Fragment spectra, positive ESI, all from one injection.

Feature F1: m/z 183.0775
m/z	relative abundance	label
81.0698	8	C6H9+
85.0646	4	C5H9O+ loss of C6H3Na
89.0595	17
91.0540	5	C7H7+ loss of C4H5NaO
93.0697	21	C7H9+ loss of C4H3NaO
95.0489	15	C6H7O+ loss of C5H5Na
95.0854	13	C7H11+ loss of C4HNaO
98.9840	95
99.0439	7
104.9631	10
105.0334	9	C7H5O+ loss of C4H7Na
109.0649	4	C7H9O+ loss of C4H3Na
109.1011	5
119.0855	6	C9H11+ loss of C2HNaO
121.0646	93	C8H9O+ loss of C3H3Na
122.9736	8
123.0801	19	C8H11O+ loss of C3HNa
125.0595	5
127.0152	100	C7H4NaO+ loss of C4H8
136.9895	10
137.0959	12
137.1325	4
147.1165	4
150.9686	5
155.0465	42	C9H8NaO+ loss of C2H4
155.1062	4
165.0907	20
169.0858	4
183.0782	11	C11H12NaO+ precursor
Call: Ion formula C11H12NaO+; adduct and structure open. This ion alone may not settle the call. Estimated probability 0.95. RT = 734 s

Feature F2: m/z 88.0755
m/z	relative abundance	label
60.0808	2	C3H10N+ loss of CO
70.0650	21	C4H8N+ loss of H2O
88.0755	100	C4H10NO+ precursor
Call: Ion C4H10NO+, likely [M+H]+ of C4H9NO; structure open. Estimated probability 0.98. RT = 734 s.
Ranked candidates for C4H9NO [M+H]+: 2-(1-Aziridinyl)ethanol, OCCN1CC1 (0.18) | 3-ethylaziridin-2-ol, CCC1NC1O (0.12) | 3-aminobut-3-en-2-ol, C=C(N)C(C)O (0.08) | not listed (0.62)

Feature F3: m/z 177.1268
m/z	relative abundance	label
59.0492	15	C3H7O+
87.9655	1
89.0595	2
91.0540	2	C7H7+ loss of C5H10O
92.0688	1
98.9838	1
104.9538	1
107.0855	2	C8H11+ loss of C4H6O
117.0697	1	C9H9+ loss of C3H8O
119.0852	2	C9H11+ loss of C3H6O
121.1011	3	C9H13+ loss of C3H4O
131.0853	3	C10H11+ loss of C2H6O
133.1010	1	C10H13+ loss of C2H4O
135.0801	2	C9H11O+ loss of C3H6
135.1165	2	C10H15+ loss of C2H2O
149.0231	11
149.0958	6	C10H13O+ loss of C2H4
149.1324	1	C11H17+ loss of CO
159.0800	4
159.1164	9	C12H15+ loss of H2O
177.1270	100	C12H17O+ precursor
Call: Ion formula C12H17O+; adduct and structure open. Estimated probability 1.00. RT = 735 s

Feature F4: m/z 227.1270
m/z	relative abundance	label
89.0595	31	C4H9O2+
90.9765	8
93.0698	16	C7H9+
95.0490	5	C6H7O+
121.0646	100	C8H9O+
165.0906	13	C10H13O2+ loss of C2H6O2
227.1261	6	C12H19O4+ precursor
Call: Best ion formula, uncertain: C12H19O4+. Estimated probability 0.82. RT = 736 s

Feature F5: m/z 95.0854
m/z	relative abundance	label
53.0387	4	C4H5+ loss of C3H6
55.0543	13	C4H7+ loss of C3H4
65.0385	3	C5H5+ loss of C2H6
67.0542	57	C5H7+ loss of C2H4
93.0697	9
95.0853	100	C7H11+ precursor
Call: Ion formula C7H11+; adduct and structure open. Estimated probability 1.00. RT = 737 s

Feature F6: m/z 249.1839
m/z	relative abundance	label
59.0491	4	C3H7O+
118.0774	5
133.1010	6	C10H13+
150.0672	13	C9H10O2+•
160.1243	5
161.0957	100	C11H13O+ loss of C5H12O
165.1268	5	C11H17O+ loss of C5H8O
176.1193	8
189.1633	5	C14H21+ loss of C2H4O2
191.1425	4	C13H19O+ loss of C3H6O
207.2426	6
231.1737	43	C16H23O+ loss of H2O
249.1839	38	C16H25O2+ precursor
Call: Best ion formula, uncertain: C16H25O2+. Estimated probability 0.86. RT = 738 s

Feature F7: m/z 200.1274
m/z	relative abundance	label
57.9105	5
74.0963	26
75.0995	13
89.0596	26	C4H9O2+
94.0603	5
100.0756	7
121.0644	38	C8H9O+ loss of C2H9NO2
123.9452	5
128.0708	5
153.9666	18
165.0905	11	C10H13O2+ loss of H2O + NH3
172.0960	11	C8H14NO3+ loss of C2H4
172.1211	6
183.1009	22	C10H15O3+ loss of NH3
186.0235	19
200.1274	100	C10H18NO3+ precursor
Call: Ion formula C10H18NO3+; adduct and structure open. Likely class: Phenol ethers. Estimated probability 0.99. RT = 739 s

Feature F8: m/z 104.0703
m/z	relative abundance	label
56.0495	100	C3H6N+ loss of CH4O2
57.0336	5	C3H5O+ loss of CH5NO
58.0651	19	C3H8N+ loss of CH2O2
72.0443	15	C3H6NO+ loss of CH4O
74.0598	8	C3H8NO+ loss of CH2O
76.0756	5	C3H10NO+ loss of CO
86.0598	11	C4H8NO+ loss of H2O
104.0704	30	C4H10NO2+ precursor
Call: Ion formula C4H10NO2+; adduct and structure open. Estimated probability 1.00. RT = 740 s

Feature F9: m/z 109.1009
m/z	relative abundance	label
55.0543	4	C4H7+ loss of C4H6
67.0542	80	C5H7+ loss of C3H6
79.0540	8	C6H7+ loss of C2H6
81.0697	31	C6H9+ loss of C2H4
94.0412	8
107.0854	4
109.1010	100	C8H13+ precursor
Call: Ion formula C8H13+; adduct and structure open. Estimated probability 1.00. RT = 741 s

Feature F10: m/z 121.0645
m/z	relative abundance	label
53.0387	5	C4H5+ loss of C4H4O
79.0541	2	C6H7+ loss of C2H2O
91.0541	14	C7H7+ loss of CH2O
93.0697	38	C7H9+ loss of CO
95.0489	24	C6H7O+ loss of C2H2
103.0540	16	C8H7+ loss of H2O
104.9479	6
105.0445	5
105.0697	2
106.9634	4
121.0645	100	C8H9O+ precursor
Call: Ion formula C8H9O+; adduct and structure open. Estimated probability 1.00. RT = 741 s

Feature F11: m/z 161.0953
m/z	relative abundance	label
101.0596	4
105.0698	3	C8H9+ loss of C3H4O
119.0853	4	C9H11+ loss of C2H2O
129.0541	5
132.9585	3
133.0645	44	C9H9O+ loss of C2H4
133.1007	5	C10H13+ loss of CO
143.0851	2	C11H11+ loss of H2O
146.9740	4
161.0957	100	C11H13O+ precursor
Call: Ion formula C11H13O+; adduct and structure open. Estimated probability 1.00. RT = 743 s

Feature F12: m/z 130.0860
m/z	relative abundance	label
55.0543	2	C4H7+ loss of C2H5NO2
56.0495	5	C3H6N+ loss of C3H6O2
57.0699	9	C4H9+ loss of C2H3NO2
58.0652	2	C3H8N+ loss of C3H4O2
62.0438	1
70.0649	5	C4H8N+ loss of C2H4O2
71.0489	7	C4H7O+ loss of C2H5NO
74.0962	14	C4H12N+ loss of C2O2
84.0442	2	C4H6NO+ loss of C2H6O
84.0806	1	C5H10N+ loss of CH2O2
85.0646	2	C5H9O+ loss of CH3NO
86.0598	1	C4H8NO+ loss of C2H4O
88.0012	1
88.0756	13	C4H10NO+ loss of C2H2O
98.0599	14	C5H8NO+ loss of CH4O
102.0912	11	C5H12NO+ loss of CO
112.0755	4	C6H10NO+ loss of H2O
116.9715	3
117.9794	4
130.0860	100	C6H12NO2+ precursor
Call: Ion formula C6H12NO2+; adduct and structure open. Estimated probability 1.00. RT = 745 s

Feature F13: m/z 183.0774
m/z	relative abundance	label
71.0490	6	C4H7O+
81.0697	8	C6H9+
89.0595	20
91.0541	5	C7H7+ loss of C4H5NaO
93.0697	27	C7H9+ loss of C4H3NaO
95.0490	19	C6H7O+ loss of C5H5Na
95.0854	14	C7H11+ loss of C4HNaO
98.9840	100
99.0437	8
104.9630	10
105.0333	8	C7H5O+ loss of C4H7Na
107.0852	4	C8H11+ loss of C3HNaO
109.1009	7
118.9788	6
119.0852	6	C9H11+ loss of C2HNaO
121.0645	84	C8H9O+ loss of C3H3Na
122.9735	8
123.0438	7
123.0801	23	C8H11O+ loss of C3HNa
123.1164	6
125.0594	8
127.0152	91	C7H4NaO+ loss of C4H8
127.0750	7
136.9892	14
137.0959	16
141.0906	6
147.0799	5	C10H11O+ loss of CHNa
150.9683	7
151.0750	5
155.0464	40	C9H8NaO+ loss of C2H4
155.1064	5
165.0906	26
165.1273	6
169.0856	5
Call: Ion formula C11H12NaO+; adduct and structure open. This ion alone may not settle the call. Estimated probability 0.93. RT = 746 s

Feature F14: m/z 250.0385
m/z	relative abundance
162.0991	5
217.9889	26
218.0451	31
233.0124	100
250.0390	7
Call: Not annotated. RT = 747 s

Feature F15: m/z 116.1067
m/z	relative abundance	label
56.0495	24	C3H6N+ loss of C3H8O
57.0699	9	C4H9+ loss of C2H5NO
60.0444	100	C2H6NO+ loss of C4H8
70.0650	14	C4H8N+ loss of C2H6O
71.0490	13	C4H7O+ loss of C2H7N
72.0806	5	C4H10N+ loss of C2H4O
74.0598	5	C3H8NO+ loss of C3H6
74.0962	15	C4H12N+ loss of C2H2O
84.0442	59
88.0755	61	C4H10NO+ loss of C2H4
99.0438	8
116.1067	46	C6H14NO+ precursor
Call: Ion formula C6H14NO+; adduct and structure open. Estimated probability 1.00. RT = 747 s

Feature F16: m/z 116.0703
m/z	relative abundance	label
56.0495	32	C3H6N+ loss of C2H4O2
57.0699	9	C4H9+ loss of CHNO2
60.0444	100	C2H6NO+ loss of C3H4O
70.0650	15	C4H8N+ loss of CH2O2
71.0490	13	C4H7O+ loss of CH3NO
72.0807	5	C4H10N+ loss of CO2
74.0597	5	C3H8NO+ loss of C2H2O
74.0962	17
84.0442	57	C4H6NO+ loss of CH4O
88.0755	64	C4H10NO+ loss of CO
99.0438	6	C5H7O2+ loss of NH3
116.0703	48	C5H10NO2+ precursor
Call: Ion formula C5H10NO2+; adduct and structure open. Estimated probability 1.00. RT = 747 s

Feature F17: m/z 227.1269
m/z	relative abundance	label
89.0595	35	C4H9O2+
90.9764	7
91.0541	5	C7H7+
93.0697	18	C7H9+
121.0645	100	C8H9O+
165.0907	13	C10H13O2+ loss of C2H6O2
227.1265	7	C12H19O4+ precursor
Call: Best ion formula, uncertain: C12H19O4+. Estimated probability 0.82. RT = 748 s

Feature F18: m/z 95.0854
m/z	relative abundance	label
53.0386	3	C4H5+ loss of C3H6
55.0543	12	C4H7+ loss of C3H4
67.0541	57	C5H7+ loss of C2H4
93.0697	9
95.0853	100	C7H11+ precursor
Call: Ion formula C7H11+; adduct and structure open. Estimated probability 1.00. RT = 749 s

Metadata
Instrument: Q Exactive HF
Sample: setting: river, Luxembourg monitoring; extract: solid-phase extraction (HLB disk), acetonitrile/water 10:90; material: river surface water; method: LC-HRMS Q Exactive HF, positive mode
Data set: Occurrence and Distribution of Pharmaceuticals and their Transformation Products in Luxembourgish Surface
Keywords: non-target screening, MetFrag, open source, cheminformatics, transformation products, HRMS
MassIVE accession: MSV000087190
